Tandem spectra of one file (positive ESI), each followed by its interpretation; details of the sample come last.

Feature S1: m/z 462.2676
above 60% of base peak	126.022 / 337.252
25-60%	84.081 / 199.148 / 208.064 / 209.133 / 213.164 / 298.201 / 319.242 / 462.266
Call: Ion formula probably C26H40NO4S+. Confidence 0.64. Observed at 223 s.
Peaks: 462.266 precursor; 337.252 C24H33O+; 319.242 C24H31+; 298.201 C16H28NO4+; 213.164 C16H21+; 209.133 C16H17+; 208.064 C7H14NO4S+; 199.148 C15H19+; 126.022 C2H8NO3S+; 84.081 C5H10N+

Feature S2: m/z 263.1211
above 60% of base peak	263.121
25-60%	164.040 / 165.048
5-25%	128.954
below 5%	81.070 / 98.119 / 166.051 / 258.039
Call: Level 4: C14H18N2OS | [M+H]+. Observed at 225 s.
Peaks: 263.121 precursor; 165.048 C8H9N2S+ (loss of C6H10O); 164.040 C8H8N2S+•; 81.070 C6H9+

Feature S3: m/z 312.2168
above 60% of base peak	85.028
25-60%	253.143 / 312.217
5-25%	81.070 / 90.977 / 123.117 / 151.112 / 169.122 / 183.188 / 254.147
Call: Ion formula C17H30NO4+; adduct and structure open. Class: Fatty Acyls. Confidence 1.00. Observed at 225 s.
Peaks: 312.217 precursor; 253.143 C14H21O4+ (loss of C3H9N); 169.122 C10H17O2+; 151.112 C10H15O+; 123.117 C9H15+; 85.028 C4H5O2+; 81.070 C6H9+

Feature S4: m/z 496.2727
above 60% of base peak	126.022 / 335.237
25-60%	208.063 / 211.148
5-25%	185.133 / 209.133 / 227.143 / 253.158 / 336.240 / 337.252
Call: Ion formula C26H42NO6S+; adduct and structure open. Class: Steroids and steroid derivatives. Confidence 0.97. Observed at 231 s.
Peaks: 337.252 C24H33O+; 335.237 C24H31O+; 253.158 C18H21O+; 227.143 C16H19O+; 211.148 C16H19+; 209.133 C16H17+; 208.063 C7H14NO4S+; 185.133 C14H17+; 126.022 C2H8NO3S+
Chance of each structure: 7-oxo-taurodeoxycholate, CC(CCC(=O)NCCS(=O)(=O)O)C1CCC2C3C(=O)CC4CC(O)CCC4(C)C3CC(O)C12C as [M+H-H2O]+, p=12%; CC(CCC(=O)NCCS(=O)(=O)O)C1CC=C2C3=CCC4CC(O)CCC4(C)C3CC(O)C21C as [M+H]+ (in silico), p=6%; something else, p=82%

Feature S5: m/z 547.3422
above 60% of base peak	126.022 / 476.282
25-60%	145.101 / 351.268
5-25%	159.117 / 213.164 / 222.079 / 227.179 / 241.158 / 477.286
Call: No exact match. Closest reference: Taurocholic acid, CC(CCC(=O)NCCS(=O)(=O)O)C1CCC2C3C(O)CC4CC(O)CCC4(C)C3CC(O)C12C ([M+NH4]+ 533.3255), shifted by +14.0157 (+CH2). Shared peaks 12, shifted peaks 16. Formula C27H47NO7S, [M+NH4]+. The formula is firmer than the structure. Observed at 231 s.
Peaks: 476.282 C27H42NO4S+ (loss of H9NO3); 241.158 C17H21O+; 227.179 C17H23+; 222.079 C8H16NO4S+; 213.164 C16H21+; 159.117 C12H15+; 145.101 C11H13+; 126.022 C2H8NO3S+

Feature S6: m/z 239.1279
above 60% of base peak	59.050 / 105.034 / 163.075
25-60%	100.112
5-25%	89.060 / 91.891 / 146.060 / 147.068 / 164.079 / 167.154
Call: Likely formula C13H18O4 ([M+H]+, ion C13H19O4+). Class: Benzene and substituted derivatives. Confidence 0.96. Observed at 233 s.
Peaks: 163.075 C10H11O2+ (loss of C3H8O2); 105.034 C7H5O+; 89.060 C4H9O2+; 59.050 C3H7O+
Chance of each structure for C13H18O4 [M+H]+: 1-(1-hydroxypropan-2-yloxy)propan-2-yl benzoate, CC(CO)OCC(C)OC(=O)c1ccccc1, p=5%; 3-(3-hydroxypropoxy)propyl benzoate, O=C(OCCCOCCCO)c1ccccc1, p=4%; 1-(2-hydroxypropoxy)propan-2-yl benzoate, CC(O)COCC(C)OC(=O)c1ccccc1, p=3%; something else, p=88%

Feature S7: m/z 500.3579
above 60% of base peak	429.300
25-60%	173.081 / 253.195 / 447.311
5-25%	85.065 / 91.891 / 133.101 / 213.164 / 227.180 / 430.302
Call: Likely formula C27H46O7 ([M+NH4]+, ion C27H50NO7+). Class: Steroids and steroid derivatives. Confidence 0.94. Observed at 234 s.
Peaks: 447.311 C27H43O5+ (loss of 2 H2O + NH3); 429.300 C27H41O4+ (loss of H9NO3); 253.195 C19H25+; 227.180 C17H23+; 213.164 C16H21+; 173.081 C8H13O4+; 133.101 C10H13+; 85.065 C5H9O+
Chance of each structure for C27H46O7 [M+NH4]+: CC(CCC(O)C(CO)C(=O)O)C1CCC2C3C(O)CC4CC(O)CCC4(C)C3CC(O)C12C (in silico), p=8%; CC(CCC(O)C(C)C(=O)O)C1CCC2C3C(O)CC4CC(O)CC(O)C4(C)C3CC(O)C12C, p=3%; something else, p=89%

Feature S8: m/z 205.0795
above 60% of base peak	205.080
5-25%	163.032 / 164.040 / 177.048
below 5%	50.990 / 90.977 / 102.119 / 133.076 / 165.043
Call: Ion formula C11H13N2S+; adduct and structure open. Confidence 0.99. Observed at 241 s.
Peaks: 205.080 precursor; 177.048 C9H9N2S+ (loss of C2H4); 164.040 C8H8N2S+•; 163.032 C8H7N2S+ (loss of C3H6); 133.076 C8H9N2+ (loss of C3H4S)
Chance of each structure for C11H12N2S [M+H]+: 6-methyl-2-prop-2-enylsulfanyl-1H-benzimidazole, C=CCSc1nc2ccc(C)cc2[nH]1, p=14%; 7-methyl-3,4-dihydro-2H-[1,3]thiazino[3,2-a]benzimidazole, Cc1ccc2nc3n(c2c1)CCCS3, p=6%; something else, p=80%

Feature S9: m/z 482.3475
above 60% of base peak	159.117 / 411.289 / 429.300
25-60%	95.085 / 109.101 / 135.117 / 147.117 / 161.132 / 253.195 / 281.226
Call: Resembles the [M+NH4]+ spectrum of a known compound (CCC1C(O)C2C(CC(O)C3(C)C(C(C)CC(C)C(=O)O)CCC23)C2(C)CCC(O)CC12, m/z 468.3684); the precursor differs by +O -H2. 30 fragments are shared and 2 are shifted. That gives C27H44O6 ([M+NH4]+). Treat the relationship as a lead only. Observed at 252 s.
Peaks: 429.300 C27H41O4+ (loss of 2 H2O + NH3); 411.289 C27H39O3+ (loss of H9NO3); 253.195 C19H25+; 161.132 C12H17+; 159.117 C12H15+; 147.117 C11H15+; 135.117 C10H15+; 109.101 C8H13+; 95.085 C7H11+

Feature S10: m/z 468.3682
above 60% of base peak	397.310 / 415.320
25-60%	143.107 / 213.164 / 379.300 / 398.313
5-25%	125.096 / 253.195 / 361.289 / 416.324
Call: Likely formula C27H46O5 ([M+NH4]+, ion C27H50NO5+). Class: Steroids and steroid derivatives. Confidence 0.94. Observed at 253 s.
Peaks: 415.320 C27H43O3+ (loss of 2 H2O + NH3); 397.310 C27H41O2+ (loss of H9NO3); 379.300 C27H39O+ (loss of H11NO4); 253.195 C19H25+; 213.164 C16H21+; 143.107 C8H15O2+; 125.096 C8H13O+
Chance of each structure for C27H46O5 [M+NH4]+: CC(CCC(=O)C(C)(C)O)C1CCC2C3C(O)CC4CC(O)CCC4(C)C3CC(O)C12C, p=38%; Anhydroscymnol, CC(CCC1OCC1CO)C1CCC2C3C(O)CC4CC(O)CCC4(C)C3CC(O)C12C, p=10%; 5-Cholestene-3beta,7alpha,12alpha,25,26-pentol, CC(CCCC(C)(O)CO)C1CCC2C3C(O)C=C4CC(O)CCC4(C)C3CC(O)C12C, p=4%; 3alpha,7alpha,12alpha,24-tetrahydroxy-5beta-cholestan-26-al, CC(C=O)C(O)CCC(C)C1CCC2C3C(O)CC4CC(O)CCC4(C)C3CC(O)C12C, p=4%; something else, p=44%

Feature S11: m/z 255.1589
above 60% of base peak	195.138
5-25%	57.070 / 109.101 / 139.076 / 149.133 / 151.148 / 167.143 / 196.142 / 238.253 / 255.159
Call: Ion formula C14H23O4+; adduct and structure open. Confidence 0.99. Observed at 253 s.
Peaks: 255.159 precursor; 195.138 C12H19O2+ (loss of C2H4O2); 167.143 C11H19O+ (loss of C3H4O3); 151.148 C11H19+; 149.133 C11H17+; 139.076 C8H11O2+; 109.101 C8H13+; 57.070 C4H9+

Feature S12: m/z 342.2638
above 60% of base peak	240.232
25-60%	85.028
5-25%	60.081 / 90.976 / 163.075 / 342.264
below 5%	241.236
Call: Lipid: CAR 12:1 (C19H35NO4, [M+H]+). Observed at 254 s.
Peaks: 342.264 precursor; 240.232 C15H30NO+; 163.075 C10H11O2+; 85.028 C4H5O2+; 60.081 C3H10N+

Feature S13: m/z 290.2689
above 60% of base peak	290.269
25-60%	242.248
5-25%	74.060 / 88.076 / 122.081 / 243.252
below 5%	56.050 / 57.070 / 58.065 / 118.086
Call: Ion formula C16H36NO3+; adduct and structure open. Class: Organonitrogen compounds. Confidence 0.99. Observed at 257 s.
Peaks: 290.269 precursor; 242.248 C15H32NO+ (loss of CH4O2); 122.081 C4H12NO3+; 118.086 C5H12NO2+; 88.076 C4H10NO+; 74.060 C3H8NO+; 58.065 C3H8N+; 57.070 C4H9+; 56.050 C3H6N+

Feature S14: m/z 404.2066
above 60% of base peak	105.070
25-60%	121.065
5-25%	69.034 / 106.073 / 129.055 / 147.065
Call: Likely formula C22H26O6 ([M+NH4]+, ion C22H30NO6+). Confidence 0.96. Observed at 266 s.
Peaks: 147.065 C6H11O4+; 129.055 C6H9O3+; 121.065 C8H9O+; 105.070 C8H9+; 69.034 C4H5O+
Chance of each structure for C22H26O6 [M+NH4]+: Cc1ccc(C2OC3COC(c4ccc(C)cc4)OC3C(C(O)CO)O2)cc1, p=47%; Cc1ccc(C2OCC(C(O)C(O)C3COC(c4ccc(C)cc4)O3)O2)cc1, p=9%; Cc1ccccc1C1OC2COC(c3ccccc3C)OC2C(C(O)CO)O1, p=4%; Cc1ccc(C2OCC(C3OC(c4ccc(C)cc4)OC3C(O)CO)O2)cc1, p=3%; something else, p=37%

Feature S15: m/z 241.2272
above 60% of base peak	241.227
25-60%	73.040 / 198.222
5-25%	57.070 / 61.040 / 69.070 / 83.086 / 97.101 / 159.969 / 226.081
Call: Likely formula C14H28N2O ([M+H]+, ion C14H29N2O+). Confidence 0.90. Observed at 267 s.
Peaks: 241.227 precursor; 198.222 C13H28N+ (loss of HNCO); 97.101 C7H13+; 83.086 C6H11+; 73.040 C2H5N2O+; 69.070 C5H9+; 57.070 C4H9+
Chance of each structure for C14H28N2O [M+H]+: 5,5-dipentyl-1,3-diazinan-2-one, CCCCCC1(CCCCC)CNC(=O)NC1, p=8%; 4-undecylimidazolidin-2-one, CCCCCCCCCCCC1CNC(=O)N1, p=8%; something else, p=84%

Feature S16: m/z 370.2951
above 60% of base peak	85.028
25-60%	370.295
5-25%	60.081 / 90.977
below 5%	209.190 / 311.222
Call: Fragments are those of a acylcarnitine. Mass fits CAR 14:1, C21H39NO4, as [M+H]+. Observed at 279 s.
Peaks: 370.295 precursor; 311.222 C18H31O4+ (loss of C3H9N); 209.190 C14H25O+; 85.028 C4H5O2+; 60.081 C3H10N+

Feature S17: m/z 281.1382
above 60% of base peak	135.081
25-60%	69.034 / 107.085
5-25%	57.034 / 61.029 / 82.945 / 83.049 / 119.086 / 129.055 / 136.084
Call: Ion formula C15H21O5+; adduct and structure open. Confidence 1.00. Observed at 288 s.
Peaks: 135.081 C9H11O+; 129.055 C6H9O3+; 119.086 C9H11+; 107.085 C8H11+; 83.049 C5H7O+; 69.034 C4H5O+; 61.029 C2H5O2+; 57.034 C3H5O+
Chance of each structure for C15H22O6 [M+H-H2O]+: Cc1ccc(C2OC(CO)C(O)C(C(O)CO)O2)cc1C, p=27%; Cc1ccc(C2OCC(O)C(C(O)C(O)CO)O2)cc1C, p=9%; Cc1ccc(C2OCC(O)C(C(O)C(O)CO)O2)c(C)c1, p=7%; something else, p=57%

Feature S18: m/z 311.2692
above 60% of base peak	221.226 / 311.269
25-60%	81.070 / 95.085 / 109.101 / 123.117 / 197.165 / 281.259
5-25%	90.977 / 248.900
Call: Ion formula C18H35N2O2+; adduct and structure open. Confidence 0.96. Observed at 290 s.
Peaks: 311.269 precursor; 281.259 C17H33N2O+ (loss of CH2O); 221.226 C16H29+ (loss of C2H6N2O2); 197.165 C11H21N2O+; 123.117 C9H15+; 109.101 C8H13+; 95.085 C7H11+; 81.070 C6H9+

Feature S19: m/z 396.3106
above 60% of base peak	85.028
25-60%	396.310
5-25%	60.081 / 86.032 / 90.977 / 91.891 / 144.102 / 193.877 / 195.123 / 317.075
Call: Ion formula C23H42NO4+; adduct and structure open. Class: Fatty Acyls. Confidence 0.95. Observed at 291 s.
Peaks: 396.310 precursor; 144.102 C7H14NO2+; 85.028 C4H5O2+; 60.081 C3H10N+

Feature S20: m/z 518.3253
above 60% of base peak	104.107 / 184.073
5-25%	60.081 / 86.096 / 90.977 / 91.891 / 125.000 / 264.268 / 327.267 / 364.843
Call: [M+H]+ of LPC 18:3, C26H48NO7P (rule-based lipid annotation). Observed at 292 s.
Peaks: 327.267 C23H35O+; 264.268 C18H34N+; 184.073 C5H15NO4P+; 125.000 C2H6O4P+; 104.107 C5H14NO+; 86.096 C5H12N+; 60.081 C3H10N+

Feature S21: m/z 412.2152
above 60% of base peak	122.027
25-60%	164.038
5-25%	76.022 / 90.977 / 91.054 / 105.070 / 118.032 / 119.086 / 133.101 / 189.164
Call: Likely formula C21H33NO5S ([M+H]+, ion C21H34NO5S+). Class: Carboxylic acids and derivatives. Confidence 0.91. Observed at 295 s.
Peaks: 189.164 C14H21+; 164.038 C5H10NO3S+; 133.101 C10H13+; 122.027 C3H8NO2S+; 119.086 C9H11+; 118.032 C4H8NOS+; 105.070 C8H9+; 91.054 C7H7+; 76.022 C2H6NS+
Chance of each structure for C21H33NO5S [M+H]+: CCCCCCCC=CC=CC=CC(CC(=O)O)SCC(NC(C)=O)C(=O)O (in silico), p=14%; CCCCCC=CC=CC=CC(CCCC(=O)O)SCC(NC(C)=O)C(=O)O (in silico), p=3%; something else, p=83%

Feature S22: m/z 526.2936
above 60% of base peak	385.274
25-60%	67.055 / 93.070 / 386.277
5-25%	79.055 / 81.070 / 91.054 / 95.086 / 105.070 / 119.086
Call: [M+H]+ of LPE 22:6, C27H44NO7P (rule-based lipid annotation). Observed at 303 s.
Peaks: 385.274 C25H37O3+; 119.086 C9H11+; 105.070 C8H9+; 95.086 C7H11+; 93.070 C7H9+; 91.054 C7H7+; 81.070 C6H9+; 79.055 C6H7+; 67.055 C5H7+

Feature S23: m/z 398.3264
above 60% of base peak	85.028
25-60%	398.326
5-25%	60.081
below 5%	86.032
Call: Lipid: CAR 16:1 (C23H43NO4, [M+H]+). Observed at 305 s.
Peaks: 398.326 precursor; 85.028 C4H5O2+; 60.081 C3H10N+

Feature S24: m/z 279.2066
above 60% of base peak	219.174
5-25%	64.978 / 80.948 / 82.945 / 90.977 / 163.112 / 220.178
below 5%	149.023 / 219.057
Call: Likely formula C16H26N2O2 ([M+H]+, ion C16H27N2O2+). Class: Benzene and substituted derivatives. Confidence 0.99. Observed at 311 s.
Peaks: 219.174 C15H23O+ (loss of CH4N2O); 163.112 C11H15O+
Chance of each structure for C16H26N2O2 [M+H]+: (3,5-ditert-butyl-4-hydroxyphenyl)methylurea, CC(C)(C)c1cc(CNC(N)=O)cc(C(C)(C)C)c1O, p=30%; CN(Cc1cc(C(C)(C)C)c(O)c(C(C)(C)C)c1)N=O (in silico), p=9%; something else, p=61%

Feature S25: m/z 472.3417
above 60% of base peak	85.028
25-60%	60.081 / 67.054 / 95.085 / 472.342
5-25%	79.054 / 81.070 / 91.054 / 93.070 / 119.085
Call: Ion formula C29H46NO4+; adduct and structure open. Class: Fatty Acyls. Confidence 1.00. Observed at 312 s.
Peaks: 472.342 precursor; 119.085 C9H11+; 95.085 C7H11+; 93.070 C7H9+; 91.054 C7H7+; 85.028 C4H5O2+; 81.070 C6H9+; 79.054 C6H7+; 67.054 C5H7+; 60.081 C3H10N+

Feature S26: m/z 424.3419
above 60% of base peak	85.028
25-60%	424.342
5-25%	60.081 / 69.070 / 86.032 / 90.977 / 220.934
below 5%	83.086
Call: Ion formula C25H46NO4+; adduct and structure open. Class: Fatty Acyls. Confidence 1.00. Observed at 314 s.
Peaks: 424.342 precursor; 85.028 C4H5O2+; 83.086 C6H11+; 69.070 C5H9+; 60.081 C3H10N+

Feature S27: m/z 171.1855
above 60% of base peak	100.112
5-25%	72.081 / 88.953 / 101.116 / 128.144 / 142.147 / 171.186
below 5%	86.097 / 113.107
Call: Likely formula C10H22N2 ([M+H]+, ion C10H23N2+). Confidence 0.88. Observed at 318 s.
Peaks: 171.186 precursor; 128.144 C8H18N+ (loss of C2H5N); 113.107 C6H13N2+ (loss of C4H10); 100.112 C6H14N+ (loss of C4H9N); 86.097 C5H12N+ (loss of C5H11N); 72.081 C4H10N+ (loss of C6H13N)
Chance of each structure for C10H22N2 [M+H]+: N,N,N',N'-tetraethylethene-1,2-diamine, CCN(C=CN(CC)CC)CC, p=17%; something else, p=83%

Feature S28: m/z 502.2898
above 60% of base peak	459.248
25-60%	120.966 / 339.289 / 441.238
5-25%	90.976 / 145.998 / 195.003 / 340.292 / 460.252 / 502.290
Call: Likely formula C23H46NO7P ([M+Na]+, ion C23H46NNaO7P+). Class: Glycerophospholipids. Confidence 0.95. Observed at 322 s.
Peaks: 502.290 precursor; 459.248 C21H41NaO7P+ (loss of C2H5N); 441.238 C21H39NaO6P+ (loss of C2H7NO); 339.289 C21H39O3+; 195.003 C3H9NaO6P+; 145.998 C2H6NNaO3P+

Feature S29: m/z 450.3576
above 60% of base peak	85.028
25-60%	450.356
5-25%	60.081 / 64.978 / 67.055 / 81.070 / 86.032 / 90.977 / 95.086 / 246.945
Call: Ion formula C27H48NO4+; adduct and structure open. Confidence 0.98. Observed at 323 s.
Peaks: 450.356 precursor; 95.086 C7H11+; 85.028 C4H5O2+; 81.070 C6H9+; 67.055 C5H7+; 60.081 C3H10N+

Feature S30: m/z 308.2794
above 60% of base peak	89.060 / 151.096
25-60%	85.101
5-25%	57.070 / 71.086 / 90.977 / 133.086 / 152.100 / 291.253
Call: Likely formula C16H34O4 ([M+NH4]+, ion C16H38NO4+). Class: Organooxygen compounds. Confidence 0.98. Observed at 323 s.
Peaks: 291.253 C16H35O4+ (loss of NH3); 151.096 C6H15O4+; 85.101 C6H13+; 71.086 C5H11+; 57.070 C4H9+
Chance of each structure for C16H34O4 [M+NH4]+: 2-[2-(2-decoxyethoxy)ethoxy]ethanol, CCCCCCCCCCOCCOCCOCCO, p=49%; 2-[2-[2-(8-methylnonoxy)ethoxy]ethoxy]ethanol, CC(C)CCCCCCCOCCOCCOCCO, p=14%; 2-[2-[2-(3-methylnonoxy)ethoxy]ethoxy]ethanol, CCCCCCC(C)CCOCCOCCOCCO, p=6%; 2-[2-[2-(7-methylnonoxy)ethoxy]ethoxy]ethanol, CCC(C)CCCCCCOCCOCCOCCO, p=4%; something else, p=27%

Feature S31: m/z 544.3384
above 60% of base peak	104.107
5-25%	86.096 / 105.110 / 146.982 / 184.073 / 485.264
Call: C26H52NO7P, [M+Na]+: LPC 18:1 or an isomer (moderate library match). Compound class: lysophosphatidylcholine. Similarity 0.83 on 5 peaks. Observed at 324 s.
Peaks: 485.264 C23H43NaO7P+ (loss of C3H9N); 146.982 C2H5NaO4P+; 104.107 C5H14NO+; 86.096 C5H12N+

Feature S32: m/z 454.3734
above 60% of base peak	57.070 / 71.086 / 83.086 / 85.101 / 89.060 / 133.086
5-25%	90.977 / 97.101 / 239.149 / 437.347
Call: Likely formula C23H48O7 ([M+NH4]+, ion C23H52NO7+). Class: Organooxygen compounds. Confidence 0.98. Observed at 325 s.
Peaks: 437.347 C23H49O7+ (loss of NH3); 239.149 C10H23O6+; 133.086 C6H13O3+; 97.101 C7H13+; 89.060 C4H9O2+; 85.101 C6H13+; 83.086 C6H11+; 71.086 C5H11+; 57.070 C4H9+
Chance of each structure for C23H48O7 [M+NH4]+: CCCCCCCCCCOCC(C)OCCOCCOCCOCCOCCO (in silico), p=17%; something else, p=83%

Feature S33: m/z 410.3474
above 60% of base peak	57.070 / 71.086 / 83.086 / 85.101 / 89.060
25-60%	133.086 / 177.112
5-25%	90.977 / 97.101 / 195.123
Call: Likely formula C21H44O6 ([M+NH4]+, ion C21H48NO6+). Class: Organooxygen compounds. Confidence 0.98. Observed at 326 s.
Peaks: 195.123 C8H19O5+; 97.101 C7H13+; 85.101 C6H13+; 83.086 C6H11+; 71.086 C5H11+; 57.070 C4H9+
Chance of each structure for C21H44O6 [M+NH4]+: CCCCCCCCCCOCC(C)OCCOCCOCCOCCO (in silico), p=9%; CCCCCCCCCCOCCCOCCOCCOCCOCCO (in silico), p=5%; something else, p=86%

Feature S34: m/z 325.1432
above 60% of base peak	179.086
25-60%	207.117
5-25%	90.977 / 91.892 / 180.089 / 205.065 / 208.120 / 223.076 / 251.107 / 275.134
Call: Likely formula C20H20O4 ([M+H]+, ion C20H21O4+). Confidence 0.95. Observed at 326 s.
Peaks: 251.107 C17H15O2+ (loss of C3H6O2); 223.076 C15H11O2+; 207.117 C16H15+; 205.065 C15H9O+; 179.086 C14H11+
Chance of each structure for C20H20O4 [M+H]+: ethyl 9-(2-ethoxy-2-oxoethyl)fluorene-9-carboxylate, CCOC(=O)CC1(C(=O)OCC)c2ccccc2-c2ccccc21, p=30%; CCOC(=O)C1(C(=O)OCC)Cc2ccccc2-c2ccccc21 (in silico), p=8%; diethyl 2-(9H-fluoren-9-yl)propanedioate, CCOC(=O)C(C(=O)OCC)C1c2ccccc2-c2ccccc21, p=7%; something else, p=55%

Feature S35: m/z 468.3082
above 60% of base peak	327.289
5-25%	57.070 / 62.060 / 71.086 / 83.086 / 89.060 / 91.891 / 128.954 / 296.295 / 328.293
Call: Fragments are those of a lysophosphatidylethanolamine. Mass fits LPE 17:0, C22H46NO7P, as [M+H]+. Observed at 330 s.
Peaks: 327.289 C20H39O3+; 296.295 C19H38NO+; 89.060 C4H9O2+; 83.086 C6H11+; 71.086 C5H11+; 62.060 C2H8NO+; 57.070 C4H9+

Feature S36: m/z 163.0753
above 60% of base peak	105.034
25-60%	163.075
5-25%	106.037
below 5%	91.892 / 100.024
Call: Ion formula C10H11O2+; adduct and structure open. Possibly formed in the source. Confidence 1.00. Observed at 334 s.
Peaks: 163.075 precursor; 105.034 C7H5O+ (loss of C3H6O)

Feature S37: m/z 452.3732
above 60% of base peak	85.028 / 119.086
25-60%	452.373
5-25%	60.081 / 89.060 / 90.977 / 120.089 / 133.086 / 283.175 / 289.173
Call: Ion formula C27H50NO4+; adduct and structure open. Class: Fatty Acyls. Confidence 0.98. Observed at 336 s.
Peaks: 452.373 precursor; 119.086 C9H11+; 85.028 C4H5O2+; 60.081 C3H10N+

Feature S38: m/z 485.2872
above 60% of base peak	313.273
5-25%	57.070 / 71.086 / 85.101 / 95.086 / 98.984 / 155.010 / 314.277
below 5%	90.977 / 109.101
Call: C22H45O9P, [M+H]+: LPG 16:0 or an isomer (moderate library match). Belongs to lysophosphatidylglycerol. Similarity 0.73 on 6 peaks. Observed at 340 s.
Peaks: 313.273 C19H37O3+; 155.010 C3H8O5P+; 109.101 C8H13+

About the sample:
Sample origin: Mus sp.
Instrument: Q Exactive
Preparation in this study: GI contents extracted with 200 ul 95% EtOH, lyophilized by centrifugal concentration, resuspended in 50% MeOH with 1 uM sulfadimethoxine; Thermo Q Exactive LC-MS.
Material: small intestine lumen contents
Title: Mice GI lumen contents
Tags: Metabolomics, Mice, Mice GI contents
